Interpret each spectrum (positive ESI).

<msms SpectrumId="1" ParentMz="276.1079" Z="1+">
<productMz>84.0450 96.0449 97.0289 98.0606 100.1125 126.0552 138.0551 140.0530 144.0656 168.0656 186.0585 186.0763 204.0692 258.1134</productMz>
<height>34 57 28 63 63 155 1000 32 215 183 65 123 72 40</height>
<ann>"" "C5H6NO+" "" "C5H8NO+" "C6H14N+" "C6H8NO2+" "C7H8NO2+" "" "C6H10NO3+" "C8H10NO3+" "" "C8H12NO4+ loss of C3H6O3" "" ""</ann>
</msms>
The ion is C11H18NO7+. Estimated probability 1.00. Observed at 1.3 min.

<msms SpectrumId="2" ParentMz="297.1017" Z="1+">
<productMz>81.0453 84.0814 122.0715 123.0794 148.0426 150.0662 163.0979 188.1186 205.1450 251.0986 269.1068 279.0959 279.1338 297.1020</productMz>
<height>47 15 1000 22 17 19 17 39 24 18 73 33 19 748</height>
<ann>"C4H5N2+" "" "C6H8N3+" "" "" "" "" "" "" "" "C11H17N4O2S+ loss of CO" "" "" "C12H17N4O3S+ precursor"</ann>
</msms>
The ion is C12H17N4O3S+. Estimated probability 0.98. Observed at 1.4 min.

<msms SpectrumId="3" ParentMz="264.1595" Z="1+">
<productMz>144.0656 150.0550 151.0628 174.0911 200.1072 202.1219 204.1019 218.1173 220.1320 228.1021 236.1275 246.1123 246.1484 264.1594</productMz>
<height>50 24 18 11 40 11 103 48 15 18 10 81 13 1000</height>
<ann>"C6H10NO3+" "C8H8NO2+" "C8H9NO2+•" "C11H12NO+ loss of C4H10O2" "C13H14NO+ loss of C2H8O2" "C13H16NO+ loss of C2H6O2" "C12H14NO2+ loss of C3H8O" "C13H16NO2+ loss of C2H6O" "" "" "C13H18NO3+ loss of C2H4" "" "C15H20NO2+ loss of H2O" "C15H22NO3+ precursor"</ann>
</msms>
The ion is C15H22NO3+. Estimated probability 0.99. Observed at 1.4 min.

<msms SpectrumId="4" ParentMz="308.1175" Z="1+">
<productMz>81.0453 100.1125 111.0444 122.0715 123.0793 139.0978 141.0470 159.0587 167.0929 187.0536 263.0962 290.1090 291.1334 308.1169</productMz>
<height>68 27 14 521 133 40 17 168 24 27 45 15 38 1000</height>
<ann>"C4H5N2+" "C6H14N+" "" "C6H8N3+" "" "C6H11N4+" "" "C6H11N2OS+" "C7H11N4O+" "C7H11N2O2S+" "C12H15N4OS+ loss of CH3NO" "" "" "C13H18N5O2S+ precursor"</ann>
</msms>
The ion is C13H18N5O2S+. Estimated probability 0.91. Observed at 1.6 min.

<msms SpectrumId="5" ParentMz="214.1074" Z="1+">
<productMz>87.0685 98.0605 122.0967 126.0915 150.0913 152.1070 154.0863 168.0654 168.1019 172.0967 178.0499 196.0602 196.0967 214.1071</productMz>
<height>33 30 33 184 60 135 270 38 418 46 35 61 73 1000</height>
<ann>"" "C5H8NO+" "C8H12N+ loss of C2H4O4" "C7H12NO+ loss of C3H4O3" "C9H12NO+ loss of CH2O2 + H2O" "C9H14NO+ loss of CH2O3" "C8H12NO2+ loss of C2H4O2" "C8H10NO3+ loss of C2H6O" "C9H14NO2+ loss of CH2O2" "C8H14NO3+ loss of C2H2O" "" "" "C10H14NO3+ loss of H2O" "C10H16NO4+ precursor"</ann>
</msms>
The ion is C10H16NO4+. Estimated probability 1.00. Observed at 1.6 min.

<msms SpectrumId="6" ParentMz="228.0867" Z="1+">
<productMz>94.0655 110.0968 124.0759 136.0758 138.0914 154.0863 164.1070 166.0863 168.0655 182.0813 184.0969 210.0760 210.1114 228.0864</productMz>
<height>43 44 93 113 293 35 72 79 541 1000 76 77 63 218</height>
<ann>"C6H8N+" "C7H12N+" "C7H10NO+" "C8H10NO+ loss of C2H4O4" "C8H12NO+ loss of C2H2O4" "" "" "C9H12NO2+ loss of CH2O3" "C8H10NO3+ loss of C2H4O2" "C9H12NO3+ loss of CH2O2" "C9H14NO3+ loss of CO2" "C10H12NO4+ loss of H2O" "" "C10H14NO5+ precursor"</ann>
</msms>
The ion is C10H14NO5+. Estimated probability 1.00. Observed at 1.6 min.

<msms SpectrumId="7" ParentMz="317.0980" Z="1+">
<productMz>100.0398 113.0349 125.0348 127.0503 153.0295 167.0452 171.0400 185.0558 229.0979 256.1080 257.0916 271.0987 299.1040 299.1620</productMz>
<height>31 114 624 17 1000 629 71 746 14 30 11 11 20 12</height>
<ann>"" "C4H5N2O2+" "C5H5N2O2+" "" "C6H5N2O3+" "C7H7N2O3+" "C6H7N2O4+" "C7H9N2O4+" "" "" "" "" "" ""</ann>
</msms>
C12H17N2O8+; most likely C12H16N2O8 as [M+H]+. No structure assigned. Class: Pyrimidine nucleosides. Estimated probability 0.99. Observed at 1.6 min.
Possible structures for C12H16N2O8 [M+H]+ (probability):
- COC(=O)Cc1cn(C2OC(CO)C(O)C2O)c(=O)[nH]c1=O, p=50%
- O=C(O)CCc1cn(C2OC(CO)C(O)C2O)c(=O)[nH]c1=O (in silico), p=7%
- COC(=O)CC1(C2OC(CO)C(O)C2O)C=NC(=O)NC1=O, p=4%
- none of these, p=39%

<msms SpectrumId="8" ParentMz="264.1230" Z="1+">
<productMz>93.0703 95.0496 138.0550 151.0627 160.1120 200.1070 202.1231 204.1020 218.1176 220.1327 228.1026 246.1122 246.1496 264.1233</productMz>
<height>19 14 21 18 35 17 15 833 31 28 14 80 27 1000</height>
<ann>"" "" "" "" "C11H14N+" "" "" "C12H14NO2+ loss of C2H4O2" "" "" "" "C14H16NO3+ loss of H2O" "" "C14H18NO4+ precursor"</ann>
</msms>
The ion is C14H18NO4+. Estimated probability 1.00. Observed at 1.7 min.

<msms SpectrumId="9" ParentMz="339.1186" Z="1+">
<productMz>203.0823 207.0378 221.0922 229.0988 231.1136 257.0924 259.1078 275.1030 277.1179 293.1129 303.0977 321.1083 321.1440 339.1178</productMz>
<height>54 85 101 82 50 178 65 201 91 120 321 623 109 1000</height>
<ann>"C11H11N2O2+" "" "C11H13N2O3+" "" "C13H15N2O2+" "C14H13N2O3+ loss of CH6O4" "C14H15N2O3+ loss of CH4O4" "C14H15N2O4+ loss of CH2O2 + H2O" "C14H17N2O4+ loss of CH2O3" "C14H17N2O5+ loss of CH2O2" "C15H15N2O5+ loss of 2 H2O" "C15H17N2O6+ loss of H2O" "" "C15H19N2O7+ precursor"</ann>
</msms>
The ion is C15H19N2O7+. Estimated probability 1.00. Observed at 1.7 min.

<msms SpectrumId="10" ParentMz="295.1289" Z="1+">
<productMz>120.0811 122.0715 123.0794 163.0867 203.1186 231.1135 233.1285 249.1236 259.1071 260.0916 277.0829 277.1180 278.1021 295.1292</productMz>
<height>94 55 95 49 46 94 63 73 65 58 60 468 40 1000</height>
<ann>"C8H10N+" "" "" "C9H11N2O+" "C12H15N2O+ loss of C2H4O4" "C13H15N2O2+ loss of CH2O2 + H2O" "C13H17N2O2+ loss of CH2O3" "C13H17N2O3+ loss of CH2O2" "C14H15N2O3+ loss of 2 H2O" "C14H14NO4+ loss of H2O + NH3" "" "C14H17N2O4+ loss of H2O" "C14H16NO5+ loss of NH3" "C14H19N2O5+ precursor"</ann>
</msms>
The ion is C14H19N2O5+. Estimated probability 0.99. Observed at 1.7 min.

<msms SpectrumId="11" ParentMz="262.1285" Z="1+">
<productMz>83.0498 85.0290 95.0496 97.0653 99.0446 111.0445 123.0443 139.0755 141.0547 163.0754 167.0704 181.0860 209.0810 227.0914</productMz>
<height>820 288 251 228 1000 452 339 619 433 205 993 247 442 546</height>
<ann>"C5H7O+" "C4H5O2+" "C6H7O+" "C6H9O+" "C5H7O2+" "C6H7O2+" "C7H7O2+" "C8H11O2+" "C7H9O3+" "C10H11O2+ loss of CH9NO4" "C9H11O3+ loss of C2H9NO3" "C10H13O3+ loss of CH7NO3" "C11H13O4+ loss of 2 H2O + NH3" "C11H15O5+ loss of H2O + NH3"</ann>
</msms>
C11H20NO6+; most likely C11H16O6 as [M+NH4]+. No structure assigned. Estimated probability 0.98. Observed at 1.7 min.

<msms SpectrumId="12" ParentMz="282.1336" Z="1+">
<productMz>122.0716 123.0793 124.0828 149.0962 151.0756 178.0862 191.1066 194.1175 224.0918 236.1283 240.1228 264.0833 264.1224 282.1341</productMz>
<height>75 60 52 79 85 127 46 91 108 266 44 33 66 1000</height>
<ann>"" "" "" "" "C9H11O2+" "C10H12NO2+" "C12H15O2+ loss of C2H5NO3" "C11H16NO2+ loss of C3H4O3" "C11H14NO4+ loss of C3H6O" "C13H18NO3+ loss of CH2O2" "C12H18NO4+ loss of C2H2O" "" "C14H18NO4+ loss of H2O" "C14H20NO5+ precursor"</ann>
</msms>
C14H20NO5+; most likely C14H19NO5 as [M+H]+. No structure assigned. Estimated probability 0.92. Observed at 1.7 min.
Possible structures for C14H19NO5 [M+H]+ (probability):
- CC(=O)C=CC=C(C)C1CNC(C(=O)O)C1CC(=O)O (in silico), p=22%
- none of these, p=78%

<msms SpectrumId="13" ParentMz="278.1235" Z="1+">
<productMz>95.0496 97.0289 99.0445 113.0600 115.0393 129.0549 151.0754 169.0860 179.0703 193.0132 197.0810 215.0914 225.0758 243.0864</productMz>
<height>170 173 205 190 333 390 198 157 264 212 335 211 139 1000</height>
<ann>"C6H7O+" "C5H5O2+" "C5H7O2+" "C6H9O2+" "C5H7O3+" "C6H9O3+" "C9H11O2+" "C9H13O3+" "C10H11O3+ loss of CH9NO4" "" "C10H13O4+ loss of CH7NO3" "C10H15O5+ loss of CH5NO2" "C11H13O5+ loss of 2 H2O + NH3" "C11H15O6+ loss of H2O + NH3"</ann>
</msms>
C11H20NO7+; most likely C11H16O7 as [M+NH4]+. No structure assigned. Estimated probability 0.94. Observed at 1.8 min.

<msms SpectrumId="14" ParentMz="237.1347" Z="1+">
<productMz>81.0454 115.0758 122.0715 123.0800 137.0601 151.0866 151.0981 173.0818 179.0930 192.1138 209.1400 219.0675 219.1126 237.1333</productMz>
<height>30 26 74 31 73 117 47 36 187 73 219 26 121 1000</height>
<ann>"C4H5N2+" "C6H11O2+" "C6H8N3+" "" "C8H9O2+" "C8H11N2O+ loss of C3H6N2O" "C7H11N4+ loss of C4H6O2" "C9H9N4+ loss of C2H8O2" "C8H11N4O+ loss of C3H6O" "C10H14N3O+ loss of CH3NO" "C10H17N4O+ loss of CO" "" "" "C11H17N4O2+ precursor"</ann>
</msms>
The ion is C11H17N4O2+. This ion alone may not settle the call. Estimated probability 0.96. Observed at 1.8 min.

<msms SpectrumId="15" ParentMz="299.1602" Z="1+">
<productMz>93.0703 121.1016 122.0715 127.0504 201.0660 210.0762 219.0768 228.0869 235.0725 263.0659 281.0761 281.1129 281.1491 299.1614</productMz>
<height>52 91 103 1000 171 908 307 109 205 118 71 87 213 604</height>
<ann>"C7H9+" "" "" "C5H7N2O2+" "C11H9N2O2+ loss of C3H14O3" "C10H12NO4+ loss of C4H11NO" "C11H11N2O3+ loss of C3H12O2" "C10H14NO5+ loss of C4H9N" "" "" "" "" "C14H21N2O4+ loss of H2O" "C14H23N2O5+ precursor"</ann>
</msms>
Best ion formula, uncertain: C14H23N2O5+. Estimated probability 0.72. Observed at 1.9 min.

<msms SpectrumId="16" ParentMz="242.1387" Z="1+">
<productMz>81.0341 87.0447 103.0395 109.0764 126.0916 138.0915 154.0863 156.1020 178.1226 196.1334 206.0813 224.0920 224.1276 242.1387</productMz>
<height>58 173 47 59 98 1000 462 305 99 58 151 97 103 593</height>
<ann>"C5H5O+" "C4H7O2+" "C4H7O3+" "" "C7H12NO+" "C8H12NO+" "C8H12NO2+ loss of C4H8O2" "C8H14NO2+ loss of C4H6O2" "C11H16NO+ loss of CH2O2 + H2O" "C11H18NO2+ loss of CH2O2" "" "" "C12H18NO3+ loss of H2O" "C12H20NO4+ precursor"</ann>
</msms>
C12H20NO4+; most likely C12H19NO4 as [M+H]+. No structure assigned. Estimated probability 0.90. Observed at 1.9 min.

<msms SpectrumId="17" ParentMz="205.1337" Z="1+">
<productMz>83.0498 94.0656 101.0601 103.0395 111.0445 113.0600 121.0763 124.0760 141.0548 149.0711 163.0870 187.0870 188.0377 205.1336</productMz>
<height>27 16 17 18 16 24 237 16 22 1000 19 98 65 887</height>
<ann>"" "" "" "" "" "" "C7H9N2+ loss of C5H8O" "" "" "C8H9N2O+ loss of C4H8" "" "" "" "C12H17N2O+ precursor"</ann>
</msms>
The ion is C12H17N2O+. Estimated probability 0.98. Observed at 2.0 min.

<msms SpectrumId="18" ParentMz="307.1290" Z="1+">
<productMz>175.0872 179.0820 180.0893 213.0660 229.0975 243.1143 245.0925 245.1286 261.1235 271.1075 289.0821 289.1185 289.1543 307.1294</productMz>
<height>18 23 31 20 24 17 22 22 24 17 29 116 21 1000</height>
<ann>"C10H11N2O+" "C9H11N2O2+" "C9H12N2O2+•" "C12H9N2O2+ loss of C3H10O3" "C13H13N2O2+ loss of C2H6O3" "" "C13H13N2O3+ loss of C2H6O2" "C14H17N2O2+ loss of CH2O3" "C14H17N2O3+ loss of CH2O2" "C15H15N2O3+ loss of 2 H2O" "" "C15H17N2O4+ loss of H2O" "" "C15H19N2O5+ precursor"</ann>
</msms>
The ion is C15H19N2O5+. Estimated probability 1.00. Observed at 2.0 min.

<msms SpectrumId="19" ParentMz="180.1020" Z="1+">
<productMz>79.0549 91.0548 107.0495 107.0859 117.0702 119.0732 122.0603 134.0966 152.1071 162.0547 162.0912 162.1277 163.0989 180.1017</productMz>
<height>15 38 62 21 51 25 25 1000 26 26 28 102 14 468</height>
<ann>"" "" "C7H7O+ loss of C3H7NO" "" "C9H9+ loss of CH5NO2" "" "" "C9H12N+ loss of CH2O2" "" "" "" "" "" "C10H14NO2+ precursor"</ann>
</msms>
C10H14NO2+; most likely C10H13NO2 as [M+H]+. No structure assigned. Class: Carboxylic acids and derivatives. Estimated probability 0.95. Observed at 2.0 min.

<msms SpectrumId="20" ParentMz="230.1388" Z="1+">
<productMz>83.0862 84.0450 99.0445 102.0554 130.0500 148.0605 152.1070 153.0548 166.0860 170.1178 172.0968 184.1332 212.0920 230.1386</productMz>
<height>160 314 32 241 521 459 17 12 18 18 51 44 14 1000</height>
<ann>"C6H11+ (*C1CCCCC1)" "C4H6NO+" "" "C4H8NO2+" "C5H8NO3+" "C5H10NO4+ (*NC(CCC(=O)O)C(=O)O)" "" "" "" "" "" "C10H18NO2+ loss of CH2O2" "" "C11H20NO4+ precursor"</ann>
</msms>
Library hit: O=C(O)CCC(NC1CCCCC1)C(=O)O; C11H19NO4; [M+H]+. Observed at 2.0 min.

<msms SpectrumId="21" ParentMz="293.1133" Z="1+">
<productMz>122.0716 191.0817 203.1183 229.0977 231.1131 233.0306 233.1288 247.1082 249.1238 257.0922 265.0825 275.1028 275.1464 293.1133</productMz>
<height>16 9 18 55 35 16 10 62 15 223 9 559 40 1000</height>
<ann>"" "" "" "C13H13N2O2+ loss of CH2O2 + H2O" "C13H15N2O2+ loss of CH2O3" "" "" "C13H15N2O3+ loss of CH2O2" "" "C14H13N2O3+ loss of 2 H2O" "" "C14H15N2O4+ loss of H2O" "" "C14H17N2O5+ precursor"</ann>
</msms>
The ion is C14H17N2O5+. Estimated probability 1.00. Observed at 2.0 min.

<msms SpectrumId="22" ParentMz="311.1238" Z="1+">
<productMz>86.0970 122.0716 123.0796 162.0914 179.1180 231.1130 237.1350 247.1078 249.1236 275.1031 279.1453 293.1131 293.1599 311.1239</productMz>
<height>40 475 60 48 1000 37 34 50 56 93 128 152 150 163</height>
<ann>"" "" "" "C10H12NO+" "C10H15N2O+" "" "" "C13H15N2O3+ loss of CH2O2 + H2O" "C13H17N2O3+ loss of CH2O3" "C14H15N2O4+ loss of 2 H2O" "" "C14H17N2O5+ loss of H2O" "" "C14H19N2O6+ precursor"</ann>
</msms>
C14H19N2O6+; most likely C14H18N2O6 as [M+H]+. No structure assigned. Estimated probability 0.97. Observed at 2.0 min.

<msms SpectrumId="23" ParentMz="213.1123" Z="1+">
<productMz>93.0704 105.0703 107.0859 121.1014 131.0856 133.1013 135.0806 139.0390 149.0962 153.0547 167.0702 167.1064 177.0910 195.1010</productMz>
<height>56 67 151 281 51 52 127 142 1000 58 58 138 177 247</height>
<ann>"C7H9+" "C8H9+" "C8H11+" "" "C10H11+ loss of CH6O4" "" "" "C7H7O3+ loss of C4H10O" "" "C8H9O3+ loss of C3H8O" "C9H11O3+ loss of C2H6O" "C10H15O2+ loss of CH2O2" "C11H13O2+ loss of 2 H2O" "C11H15O3+ loss of H2O"</ann>
</msms>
C11H17O4+; most likely C11H16O4 as [M+H]+. No structure assigned. Estimated probability 0.79. Observed at 2.1 min.

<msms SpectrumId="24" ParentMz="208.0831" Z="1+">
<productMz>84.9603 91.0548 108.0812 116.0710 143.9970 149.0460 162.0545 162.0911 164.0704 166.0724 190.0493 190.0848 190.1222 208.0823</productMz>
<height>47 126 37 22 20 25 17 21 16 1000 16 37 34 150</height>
<ann>"" "" "" "" "" "" "" "" "" "C6H8N5O+ loss of C2H2O" "" "" "" "C8H10N5O2+ precursor"</ann>
</msms>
C8H10N5O2+; most likely C8H9N5O2 as [M+H]+. No structure assigned. Estimated probability 0.96. Observed at 2.1 min.
Possible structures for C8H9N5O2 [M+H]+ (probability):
- N-(9-methyl-6-oxo-1H-purin-2-yl)acetamide, CC(=O)Nc1nc2c(ncn2C)c(=O)[nH]1, p=17%
- none of these, p=83%

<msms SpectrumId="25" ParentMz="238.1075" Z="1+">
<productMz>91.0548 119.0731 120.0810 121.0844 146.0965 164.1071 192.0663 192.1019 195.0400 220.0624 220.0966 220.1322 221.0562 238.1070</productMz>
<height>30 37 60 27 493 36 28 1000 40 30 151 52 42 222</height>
<ann>"" "" "C8H10N+" "" "C10H12N+ loss of C2H4O4" "" "" "C11H14NO2+ loss of CH2O2" "" "" "C12H14NO3+ loss of H2O" "" "" "C12H16NO4+ precursor"</ann>
</msms>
C12H16NO4+; most likely C12H15NO4 as [M+H]+. No structure assigned. Estimated probability 0.97. Observed at 2.1 min.
Possible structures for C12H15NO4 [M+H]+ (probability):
- 1-carboxyethylphenylalanine, CC(NC(Cc1ccccc1)C(=O)O)C(=O)O, p=30%
- none of these, p=70%

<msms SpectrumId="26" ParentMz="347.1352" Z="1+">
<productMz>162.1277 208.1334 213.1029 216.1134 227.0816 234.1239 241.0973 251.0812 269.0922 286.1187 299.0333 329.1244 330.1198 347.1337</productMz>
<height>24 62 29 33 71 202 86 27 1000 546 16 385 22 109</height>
<ann>"" "" "" "" "C13H11N2O2+" "C12H16N3O2+" "C14H13N2O2+" "" "C15H13N2O3+ loss of CH6N2O2" "C15H16N3O3+ loss of CH3NO2" "" "C16H17N4O4+ loss of H2O" "" "C16H19N4O5+ precursor"</ann>
</msms>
C16H19N4O5+; most likely C16H18N4O5 as [M+H]+. No structure assigned. Estimated probability 0.74. Observed at 2.1 min.

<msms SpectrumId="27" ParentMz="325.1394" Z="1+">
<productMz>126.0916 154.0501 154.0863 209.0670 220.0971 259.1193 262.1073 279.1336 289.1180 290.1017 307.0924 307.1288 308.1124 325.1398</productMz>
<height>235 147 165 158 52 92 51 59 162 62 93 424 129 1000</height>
<ann>"C7H12NO+" "C7H8NO3+" "C8H12NO2+" "" "C12H14NO3+" "" "C14H16NO4+ loss of CH5NO2" "C14H19N2O4+ loss of CH2O2" "C15H17N2O4+ loss of 2 H2O" "C15H16NO5+ loss of H2O + NH3" "" "C15H19N2O5+ loss of H2O" "C15H18NO6+ loss of NH3" "C15H21N2O6+ precursor"</ann>
</msms>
C15H21N2O6+; most likely C15H20N2O6 as [M+H]+. No structure assigned. Estimated probability 0.71. Observed at 2.1 min.

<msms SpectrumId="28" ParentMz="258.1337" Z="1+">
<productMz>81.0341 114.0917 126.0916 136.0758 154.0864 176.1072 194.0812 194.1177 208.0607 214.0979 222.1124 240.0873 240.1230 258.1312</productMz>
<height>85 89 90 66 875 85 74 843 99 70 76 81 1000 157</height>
<ann>"C5H5O+" "C6H12NO+" "C7H12NO+" "C8H10NO+" "C8H12NO2+" "C11H14NO+ loss of CH6O4" "C10H12NO3+ loss of C2H8O2" "C11H16NO2+ loss of CH2O2 + H2O" "" "" "C12H16NO3+ loss of 2 H2O" "" "C12H18NO4+ loss of H2O" "C12H20NO5+ precursor"</ann>
</msms>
C12H20NO5+; most likely C12H19NO5 as [M+H]+. No structure assigned. Estimated probability 0.86. Observed at 2.1 min.

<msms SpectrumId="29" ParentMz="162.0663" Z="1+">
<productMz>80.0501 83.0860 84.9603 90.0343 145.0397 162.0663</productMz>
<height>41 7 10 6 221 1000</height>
<ann>"C5H6N+ loss of C3H2N2O" "" "" "" "C8H5N2O+ loss of NH3" "C8H8N3O+ precursor"</ann>
</msms>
The ion is C8H8N3O+. Estimated probability 1.00. Observed at 2.2 min.
Possible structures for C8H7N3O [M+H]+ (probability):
- 2-Amino-3H-quinazolin-4-one, Nc1nc2ccccc2c(=O)[nH]1, p=47%
- none of these, p=53%

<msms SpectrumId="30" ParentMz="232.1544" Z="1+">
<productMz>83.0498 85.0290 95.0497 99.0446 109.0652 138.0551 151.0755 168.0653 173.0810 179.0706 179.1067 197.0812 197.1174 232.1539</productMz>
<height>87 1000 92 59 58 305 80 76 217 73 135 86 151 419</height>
<ann>"C5H7O+" "C4H5O2+" "C6H7O+" "C5H7O2+" "C7H9O+" "" "C9H11O2+ loss of C2H11NO2" "" "C8H13O4+ loss of C3H9N" "" "C11H15O2+ loss of 2 H2O + NH3" "" "C11H17O3+ loss of H2O + NH3" "C11H22NO4+ precursor"</ann>
</msms>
acylcarnitine; CAR 4:0; C11H21NO4; [M+H]+. Observed at 2.2 min.

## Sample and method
Species named by the depositors: Bacillariophyta
MS platform: Q Exactive
Preparation in this study: Culture extracts concentrated by PPL solid-phase extraction; analysed on a Q Exactive LC-MS.
Extract: PPL solid-phase extraction
Title: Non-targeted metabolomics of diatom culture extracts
